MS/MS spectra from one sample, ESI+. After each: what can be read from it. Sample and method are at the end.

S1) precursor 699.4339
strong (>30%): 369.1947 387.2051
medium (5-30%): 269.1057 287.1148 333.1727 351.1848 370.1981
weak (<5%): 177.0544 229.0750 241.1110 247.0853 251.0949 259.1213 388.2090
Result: No annotation. Retention time: 264 s.

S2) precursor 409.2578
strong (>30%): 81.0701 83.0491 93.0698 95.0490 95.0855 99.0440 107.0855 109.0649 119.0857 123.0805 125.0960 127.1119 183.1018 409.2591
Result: The ion is best explained as C23H37O6+. Retention time: 271 s.
Peak formulas, by exact mass: 409.2591 C23H37O6+ (precursor); 183.1018 C10H15O3+; 127.1119 C8H15O+; 125.0960 C8H13O+; 119.0857 C9H11+; 109.0649 C7H9O+; 107.0855 C8H11+; 99.0440 C5H7O2+; 95.0855 C7H11+; 95.0490 C6H7O+; 93.0698 C7H9+; 83.0491 C5H7O+; 81.0701 C6H9+

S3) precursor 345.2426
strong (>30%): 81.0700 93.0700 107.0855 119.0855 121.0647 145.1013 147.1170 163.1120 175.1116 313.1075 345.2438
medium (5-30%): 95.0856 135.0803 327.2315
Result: Ion formula C22H33O3+; adduct and structure open. Retention time: 274 s.
Peak formulas, by exact mass: 345.2438 C22H33O3+ (precursor); 327.2315 C22H31O2+ (loss of H2O); 175.1116 C12H15O+ (loss of C10H18O2); 163.1120 C11H15O+ (loss of C11H18O2); 147.1170 C11H15+ (loss of C11H18O3); 145.1013 C11H13+; 121.0647 C8H9O+; 119.0855 C9H11+; 107.0855 C8H11+; 95.0856 C7H11+; 93.0700 C7H9+; 81.0700 C6H9+

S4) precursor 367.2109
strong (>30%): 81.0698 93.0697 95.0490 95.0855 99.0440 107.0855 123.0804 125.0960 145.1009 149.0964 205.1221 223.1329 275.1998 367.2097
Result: Tentative composition C20H31O6+. Retention time: 276 s.
Peak formulas, by exact mass: 367.2097 C20H31O6+ (precursor); 275.1998 C18H27O2+ (loss of C2H4O4); 223.1329 C13H19O3+ (loss of C7H12O3); 205.1221 C13H17O2+ (loss of C7H14O4); 149.0964 C10H13O+; 145.1009 C11H13+; 125.0960 C8H13O+; 107.0855 C8H11+; 99.0440 C5H7O2+; 95.0855 C7H11+; 95.0490 C6H7O+; 93.0697 C7H9+; 81.0698 C6H9+

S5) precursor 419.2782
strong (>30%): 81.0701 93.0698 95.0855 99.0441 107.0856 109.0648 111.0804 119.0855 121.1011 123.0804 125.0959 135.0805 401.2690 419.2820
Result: Precursor ion composition C25H39O5+; no structure assigned. Retention time: 279 s.
Peak formulas, by exact mass: 419.2820 C25H39O5+ (precursor); 401.2690 C25H37O4+ (loss of H2O); 125.0959 C8H13O+; 119.0855 C9H11+; 111.0804 C7H11O+; 109.0648 C7H9O+; 107.0856 C8H11+; 99.0441 C5H7O2+; 95.0855 C7H11+; 93.0698 C7H9+; 81.0701 C6H9+

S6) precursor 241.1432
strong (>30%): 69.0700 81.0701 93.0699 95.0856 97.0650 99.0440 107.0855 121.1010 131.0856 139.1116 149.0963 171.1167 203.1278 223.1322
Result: Unassigned. Retention time: 279 s.

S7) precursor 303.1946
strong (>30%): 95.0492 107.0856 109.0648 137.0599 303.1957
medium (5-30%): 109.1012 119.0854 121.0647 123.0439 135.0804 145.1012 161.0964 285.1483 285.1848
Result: Ion formula C19H27O3+; adduct and structure open. Retention time: 280 s.
Peak formulas, by exact mass: 303.1957 C19H27O3+ (precursor); 285.1848 C19H25O2+ (loss of H2O); 161.0964 C11H13O+ (loss of C8H14O2); 145.1012 C11H13+ (loss of C8H14O3); 137.0599 C8H9O2+ (loss of C11H18O); 123.0439 C7H7O2+ (loss of C12H20O); 121.0647 C8H9O+ (loss of C11H18O2); 119.0854 C9H11+ (loss of C10H16O3); 109.1012 C8H13+ (loss of C11H14O3); 109.0648 C7H9O+ (loss of C12H18O2); 107.0856 C8H11+ (loss of C11H16O3); 95.0492 C6H7O+

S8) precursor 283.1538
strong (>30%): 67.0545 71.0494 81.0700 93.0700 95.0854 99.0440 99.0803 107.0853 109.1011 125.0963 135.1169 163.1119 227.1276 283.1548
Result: Ion formula C15H23O5+; adduct and structure open. Retention time: 287 s.
Peak formulas, by exact mass: 283.1548 C15H23O5+ (precursor); 227.1276 C12H19O4+ (loss of C3H4O); 163.1119 C11H15O+ (loss of C4H8O4); 135.1169 C10H15+ (loss of C5H8O5); 125.0963 C8H13O+ (loss of C7H10O4); 109.1011 C8H13+ (loss of C7H10O5); 107.0853 C8H11+ (loss of C7H12O5); 99.0803 C6H11O+ (loss of C9H12O4); 99.0440 C5H7O2+ (loss of C10H16O3); 95.0854 C7H11+ (loss of C8H12O5); 93.0700 C7H9+ (loss of C8H14O5); 81.0700 C6H9+; 71.0494 C4H7O+; 67.0545 C5H7+

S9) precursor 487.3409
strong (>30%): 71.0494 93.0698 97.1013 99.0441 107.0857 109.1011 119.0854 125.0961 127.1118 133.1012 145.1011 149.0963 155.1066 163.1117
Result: Ion formula C30H47O5+; adduct and structure open. Retention time: 290 s.
Peak formulas, by exact mass: 163.1117 C11H15O+; 155.1066 C9H15O2+; 149.0963 C10H13O+; 145.1011 C11H13+; 133.1012 C10H13+; 127.1118 C8H15O+; 125.0961 C8H13O+; 119.0854 C9H11+; 109.1011 C8H13+; 107.0857 C8H11+; 99.0441 C5H7O2+; 97.1013 C7H13+; 93.0698 C7H9+; 71.0494 C4H7O+

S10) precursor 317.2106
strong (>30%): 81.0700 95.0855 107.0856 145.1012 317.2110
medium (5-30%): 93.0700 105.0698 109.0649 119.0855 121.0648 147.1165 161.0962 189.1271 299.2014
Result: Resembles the [M+H-2H2O]+ spectrum of Dihydroartemisinin (CC1CCC2C(C)C(O)OC3OC4(C)CCC1C32OO4, m/z 249.1485); the precursor differs by +C5H8. Ion formula C20H29O3+. The link is tentative. Retention time: 293 s.
Peak formulas, by exact mass: 317.2110 C20H29O3+ (precursor); 299.2014 C20H27O2+ (loss of H2O); 189.1271 C13H17O+ (loss of C7H12O2); 161.0962 C11H13O+ (loss of C9H16O2); 147.1165 C11H15+ (loss of C9H14O3); 145.1012 C11H13+ (loss of C9H16O3); 121.0648 C8H9O+ (loss of C12H20O2); 119.0855 C9H11+ (loss of C11H18O3); 109.0649 C7H9O+; 107.0856 C8H11+; 105.0698 C8H9+; 95.0855 C7H11+; 93.0700 C7H9+; 81.0700 C6H9+

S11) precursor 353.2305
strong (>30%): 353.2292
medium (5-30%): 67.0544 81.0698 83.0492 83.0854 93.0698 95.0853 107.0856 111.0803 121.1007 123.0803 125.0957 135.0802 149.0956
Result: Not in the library, but it fragments like Sterebin A (CC(=O)C=CC1C(C)(O)C(O)C(O)C2C(C)(C)CCCC21C) offset by +42.0106 = +C2H2O. That gives C20H32O5 ([M+H]+). The scaffold is a hypothesis. Retention time: 293 s.
Peak formulas, by exact mass: 353.2292 C20H33O5+ (precursor); 149.0956 C10H13O+; 125.0957 C8H13O+; 111.0803 C7H11O+; 107.0856 C8H11+; 95.0853 C7H11+; 93.0698 C7H9+; 83.0854 C6H11+; 83.0492 C5H7O+; 81.0698 C6H9+; 67.0544 C5H7+

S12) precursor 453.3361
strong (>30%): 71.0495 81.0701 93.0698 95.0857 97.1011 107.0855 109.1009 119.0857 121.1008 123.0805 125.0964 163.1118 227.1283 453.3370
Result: Ion formula C30H45O3+; adduct and structure open. Retention time: 297 s.
Peak formulas, by exact mass: 453.3370 C30H45O3+ (precursor); 163.1118 C11H15O+; 125.0964 C8H13O+; 119.0857 C9H11+; 109.1009 C8H13+; 107.0855 C8H11+; 97.1011 C7H13+; 95.0857 C7H11+; 93.0698 C7H9+; 81.0701 C6H9+; 71.0495 C4H7O+

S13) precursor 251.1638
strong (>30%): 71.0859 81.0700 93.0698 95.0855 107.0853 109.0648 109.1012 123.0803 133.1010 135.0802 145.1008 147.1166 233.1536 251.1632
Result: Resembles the [M+H-H2O]+ spectrum of FA 18:3;O2 (m/z 293.2111); the precursor differs by -C3H6. That gives C15H23O3+. Treat the relationship as a lead only. Retention time: 299 s.
Peak formulas, by exact mass: 251.1632 C15H23O3+ (precursor); 233.1536 C15H21O2+ (loss of H2O); 147.1166 C11H15+ (loss of C4H8O3); 145.1008 C11H13+ (loss of C4H10O3); 133.1010 C10H13+ (loss of C5H10O3); 109.1012 C8H13+ (loss of C7H10O3); 109.0648 C7H9O+ (loss of C8H14O2); 107.0853 C8H11+ (loss of C7H12O3); 95.0855 C7H11+ (loss of C8H12O3); 93.0698 C7H9+ (loss of C8H14O3); 81.0700 C6H9+ (loss of C9H14O3)

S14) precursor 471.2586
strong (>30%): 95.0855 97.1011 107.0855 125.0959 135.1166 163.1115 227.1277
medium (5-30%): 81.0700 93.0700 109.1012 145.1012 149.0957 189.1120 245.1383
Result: Tentative composition C24H39O9+. Retention time: 304 s.
Peak formulas, by exact mass: 245.1383 C12H21O5+; 227.1277 C12H19O4+; 189.1120 C9H17O4+; 163.1115 C11H15O+; 149.0957 C10H13O+; 145.1012 C11H13+; 135.1166 C10H15+; 125.0959 C8H13O+; 109.1012 C8H13+; 107.0855 C8H11+; 97.1011 C7H13+; 95.0855 C7H11+; 93.0700 C7H9+; 81.0700 C6H9+

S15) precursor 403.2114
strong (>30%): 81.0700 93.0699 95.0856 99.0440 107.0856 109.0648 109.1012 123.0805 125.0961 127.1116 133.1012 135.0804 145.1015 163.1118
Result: Tentative composition C23H31O6+. Retention time: 307 s.
Candidates for C23H30O6 [M+H]+, with the chance of each: Cortisone acetate, CC(=O)OCC(=O)C1(O)CCC2C3CCC4=CC(=O)CCC4(C)C3C(=O)CC21C: 26%; other: 74%
Peak formulas, by exact mass: 163.1118 C11H15O+; 145.1015 C11H13+; 133.1012 C10H13+; 127.1116 C8H15O+; 125.0961 C8H13O+; 109.1012 C8H13+; 109.0648 C7H9O+; 107.0856 C8H11+; 99.0440 C5H7O2+; 95.0856 C7H11+; 93.0699 C7H9+; 81.0700 C6H9+

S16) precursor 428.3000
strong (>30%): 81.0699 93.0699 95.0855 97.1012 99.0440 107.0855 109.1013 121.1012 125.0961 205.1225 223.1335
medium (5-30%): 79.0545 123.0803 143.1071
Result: Tentative composition C23H42NO6+. Retention time: 309 s.
Peak formulas, by exact mass: 223.1335 C13H19O3+; 205.1225 C13H17O2+; 143.1071 C8H15O2+; 125.0961 C8H13O+; 109.1013 C8H13+; 107.0855 C8H11+; 99.0440 C5H7O2+; 97.1012 C7H13+; 95.0855 C7H11+; 93.0699 C7H9+; 81.0699 C6H9+; 79.0545 C6H7+

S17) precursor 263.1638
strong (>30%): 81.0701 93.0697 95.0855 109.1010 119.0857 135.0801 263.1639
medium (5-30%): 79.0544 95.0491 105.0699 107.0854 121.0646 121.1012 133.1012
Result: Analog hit: FA 18:3;O2 | [M+H-H2O]+ | delta -30.0470 | -C2H6. That gives C16H23O3+. The link is tentative. Retention time: 311 s.
Peak formulas, by exact mass: 263.1639 C16H23O3+ (precursor); 133.1012 C10H13+ (loss of C6H10O3); 121.0646 C8H9O+ (loss of C8H14O2); 119.0857 C9H11+ (loss of C7H12O3); 109.1010 C8H13+ (loss of C8H10O3); 107.0854 C8H11+ (loss of C8H12O3); 105.0699 C8H9+ (loss of C8H14O3); 95.0855 C7H11+ (loss of C9H12O3); 95.0491 C6H7O+ (loss of C10H16O2); 93.0697 C7H9+ (loss of C9H14O3); 81.0701 C6H9+ (loss of C10H14O3); 79.0544 C6H7+ (loss of C10H16O3)

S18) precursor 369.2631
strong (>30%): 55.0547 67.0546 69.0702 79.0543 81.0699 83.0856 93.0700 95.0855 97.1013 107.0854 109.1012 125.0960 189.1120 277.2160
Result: Ion formula C21H37O5+; adduct and structure open. Retention time: 314 s.
Peak formulas, by exact mass: 277.2160 C18H29O2+ (loss of C3H8O3); 189.1120 C9H17O4+ (loss of C12H20O); 125.0960 C8H13O+; 109.1012 C8H13+; 107.0854 C8H11+; 97.1013 C7H13+; 95.0855 C7H11+; 93.0700 C7H9+; 83.0856 C6H11+; 81.0699 C6H9+; 79.0543 C6H7+; 69.0702 C5H9+; 67.0546 C5H7+; 55.0547 C4H7+

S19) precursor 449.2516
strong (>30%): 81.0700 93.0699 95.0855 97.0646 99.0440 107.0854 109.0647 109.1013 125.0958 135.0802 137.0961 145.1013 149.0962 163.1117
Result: Formula only (level 4): C25H36O7, [M+H]+. Retention time: 317 s.
Peak formulas, by exact mass: 163.1117 C11H15O+; 149.0962 C10H13O+; 145.1013 C11H13+; 137.0961 C9H13O+; 125.0958 C8H13O+; 109.1013 C8H13+; 109.0647 C7H9O+; 107.0854 C8H11+; 99.0440 C5H7O2+; 97.0646 C6H9O+; 95.0855 C7H11+; 93.0699 C7H9+; 81.0700 C6H9+

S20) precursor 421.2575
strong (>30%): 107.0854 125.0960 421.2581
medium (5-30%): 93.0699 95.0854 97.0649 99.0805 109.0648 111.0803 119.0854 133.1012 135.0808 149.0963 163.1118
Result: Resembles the [M+H]+ spectrum of Gamabufotalin (CC12CCC(O)CC1CCC1C2C(O)CC2(C)C(c3ccc(=O)oc3)CCC12O, m/z 403.2479); the precursor differs by +H2O. That gives C24H37O6+. The link is tentative. Retention time: 318 s.
Peak formulas, by exact mass: 421.2581 C24H37O6+ (precursor); 163.1118 C11H15O+; 149.0963 C10H13O+; 133.1012 C10H13+; 125.0960 C8H13O+; 119.0854 C9H11+; 111.0803 C7H11O+; 109.0648 C7H9O+; 107.0854 C8H11+; 99.0805 C6H11O+; 97.0649 C6H9O+; 95.0854 C7H11+; 93.0699 C7H9+

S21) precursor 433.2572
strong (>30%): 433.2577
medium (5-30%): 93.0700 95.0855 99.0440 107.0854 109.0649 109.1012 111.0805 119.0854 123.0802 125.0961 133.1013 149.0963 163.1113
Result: Ion formula C25H37O6+; adduct and structure open. Retention time: 320 s.
Peak formulas, by exact mass: 433.2577 C25H37O6+ (precursor); 163.1113 C11H15O+; 149.0963 C10H13O+; 133.1013 C10H13+; 125.0961 C8H13O+; 119.0854 C9H11+; 111.0805 C7H11O+; 109.1012 C8H13+; 109.0649 C7H9O+; 107.0854 C8H11+; 99.0440 C5H7O2+; 95.0855 C7H11+; 93.0700 C7H9+

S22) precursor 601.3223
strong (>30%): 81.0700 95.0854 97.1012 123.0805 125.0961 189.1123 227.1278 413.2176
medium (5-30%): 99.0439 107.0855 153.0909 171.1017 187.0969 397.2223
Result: Ion C30H49O12+, likely [M+H]+ of C30H48O12; structure open. Retention time: 327 s.
Peak formulas, by exact mass: 413.2176 C21H33O8+ (loss of C9H16O4); 397.2223 C21H33O7+; 227.1278 C12H19O4+; 189.1123 C9H17O4+; 187.0969 C9H15O4+; 171.1017 C9H15O3+; 153.0909 C9H13O2+; 125.0961 C8H13O+; 107.0855 C8H11+; 99.0439 C5H7O2+; 97.1012 C7H13+; 95.0854 C7H11+; 81.0700 C6H9+

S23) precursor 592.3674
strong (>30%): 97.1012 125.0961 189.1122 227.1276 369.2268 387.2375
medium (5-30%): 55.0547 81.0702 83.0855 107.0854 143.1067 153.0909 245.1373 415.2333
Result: Ion C29H54NO11+, likely [M+NH4]+ of C29H50O11; structure open. Retention time: 328 s.
Peak formulas, by exact mass: 415.2333 C21H35O8+ (loss of C8H19NO3); 387.2375 C20H35O7+; 369.2268 C20H33O6+; 245.1373 C12H21O5+; 227.1276 C12H19O4+; 189.1122 C9H17O4+; 153.0909 C9H13O2+; 143.1067 C8H15O2+; 125.0961 C8H13O+; 107.0854 C8H11+; 97.1012 C7H13+; 83.0855 C6H11+; 81.0702 C6H9+; 55.0547 C4H7+

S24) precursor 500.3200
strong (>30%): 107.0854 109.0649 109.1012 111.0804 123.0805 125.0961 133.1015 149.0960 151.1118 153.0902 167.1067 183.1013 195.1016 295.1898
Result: Ion C26H46NO8+, likely [M+NH4]+ of C26H42O8; structure open. Retention time: 330 s.
Peak formulas, by exact mass: 295.1898 C17H27O4+; 195.1016 C11H15O3+; 183.1013 C10H15O3+; 167.1067 C10H15O2+; 153.0902 C9H13O2+; 151.1118 C10H15O+; 149.0960 C10H13O+; 133.1015 C10H13+; 125.0961 C8H13O+; 111.0804 C7H11O+; 109.1012 C8H13+; 109.0649 C7H9O+; 107.0854 C8H11+

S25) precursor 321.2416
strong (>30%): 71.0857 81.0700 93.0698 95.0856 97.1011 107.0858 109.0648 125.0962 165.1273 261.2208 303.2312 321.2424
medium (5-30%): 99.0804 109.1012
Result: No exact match. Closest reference: FA 18:3;O2 ([M+H-H2O]+ 293.2111), shifted by +28.0313 (+C2H4). Ion formula C20H33O3+. Treat the relationship as a lead only. Retention time: 337 s.
Peak formulas, by exact mass: 321.2424 C20H33O3+ (precursor); 303.2312 C20H31O2+ (loss of H2O); 165.1273 C11H17O+ (loss of C9H16O2); 125.0962 C8H13O+ (loss of C12H20O2); 109.1012 C8H13+; 109.0648 C7H9O+; 107.0858 C8H11+; 99.0804 C6H11O+; 97.1011 C7H13+; 95.0856 C7H11+; 93.0698 C7H9+; 81.0700 C6H9+

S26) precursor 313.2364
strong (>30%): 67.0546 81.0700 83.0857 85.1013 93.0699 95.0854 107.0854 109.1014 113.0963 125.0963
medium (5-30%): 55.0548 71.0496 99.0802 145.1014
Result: Ion formula C18H33O4+; adduct and structure open. Retention time: 340 s.
Peak formulas, by exact mass: 145.1014 C11H13+ (loss of C7H20O4); 125.0963 C8H13O+ (loss of C10H20O3); 113.0963 C7H13O+; 109.1014 C8H13+; 107.0854 C8H11+; 99.0802 C6H11O+; 95.0854 C7H11+; 93.0699 C7H9+; 85.1013 C6H13+; 83.0857 C6H11+; 81.0700 C6H9+; 71.0496 C4H7O+; 67.0546 C5H7+; 55.0548 C4H7+

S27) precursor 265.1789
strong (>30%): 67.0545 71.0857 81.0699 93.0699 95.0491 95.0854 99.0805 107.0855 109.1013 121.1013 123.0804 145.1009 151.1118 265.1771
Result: Not annotated. Retention time: 342 s.

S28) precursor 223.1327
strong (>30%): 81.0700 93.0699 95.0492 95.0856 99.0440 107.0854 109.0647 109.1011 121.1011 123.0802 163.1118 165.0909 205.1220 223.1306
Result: No confident match or formula. Retention time: 371 s.

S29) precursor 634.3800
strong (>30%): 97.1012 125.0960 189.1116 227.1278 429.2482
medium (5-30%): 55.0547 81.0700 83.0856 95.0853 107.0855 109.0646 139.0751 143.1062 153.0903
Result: Ion C31H56NO12+, likely [M+NH4]+ of C31H52O12; structure open. Retention time: 372 s.
Peak formulas, by exact mass: 429.2482 C22H37O8+; 227.1278 C12H19O4+; 189.1116 C9H17O4+; 153.0903 C9H13O2+; 143.1062 C8H15O2+; 139.0751 C8H11O2+; 125.0960 C8H13O+; 109.0646 C7H9O+; 107.0855 C8H11+; 97.1012 C7H13+; 95.0853 C7H11+; 83.0856 C6H11+; 81.0700 C6H9+; 55.0547 C4H7+

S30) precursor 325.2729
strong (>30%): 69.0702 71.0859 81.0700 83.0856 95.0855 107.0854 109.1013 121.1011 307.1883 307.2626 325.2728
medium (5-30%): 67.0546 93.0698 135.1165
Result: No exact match. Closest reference: FA 18:2;O ([M+H]+ 297.2424), shifted by +28.0313 (+C2H4). That gives C20H36O3 ([M+H]+). Suggests C2H4 more (chain two carbons longer, or two methyls). The link is tentative. Retention time: 373 s.
Peak formulas, by exact mass: 325.2728 C20H37O3+ (precursor); 307.2626 C20H35O2+ (loss of H2O); 135.1165 C10H15+ (loss of C10H22O3); 109.1013 C8H13+; 107.0854 C8H11+; 95.0855 C7H11+; 93.0698 C7H9+; 83.0856 C6H11+; 81.0700 C6H9+; 71.0859 C5H11+; 69.0702 C5H9+; 67.0546 C5H7+

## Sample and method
Organism or sample type: Homo sapiens
MS platform: Q Exactive
Study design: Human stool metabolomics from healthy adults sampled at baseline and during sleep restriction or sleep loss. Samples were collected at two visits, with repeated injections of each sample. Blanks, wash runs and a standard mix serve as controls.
Material: stool
Time: visit 1
Method: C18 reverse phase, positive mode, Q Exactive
Treatment: sleep restriction/sleep loss
Extract: ethanol-water (9:1)
Title: ONR Primary - Stool
Repository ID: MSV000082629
